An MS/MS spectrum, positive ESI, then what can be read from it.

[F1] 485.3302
57.0705	34	C4H9+
67.0548	25	C5H7+
71.0860	22	C5H11+
81.0703	25	C6H9+
93.0705	23	C7H9+
95.0864	38	C7H11+
107.0863	23	C8H11+
313.2757	100	C19H37O3+
467.3189	42	C30H43O4+ (loss of H2O)
485.3297	26	C30H45O5+ precursor
Interpretation: Level 4: C30H45O5+. RT 7.1 min.

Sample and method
Species: Mus musculus
Mass spectrometer: Q Exactive
Dataset: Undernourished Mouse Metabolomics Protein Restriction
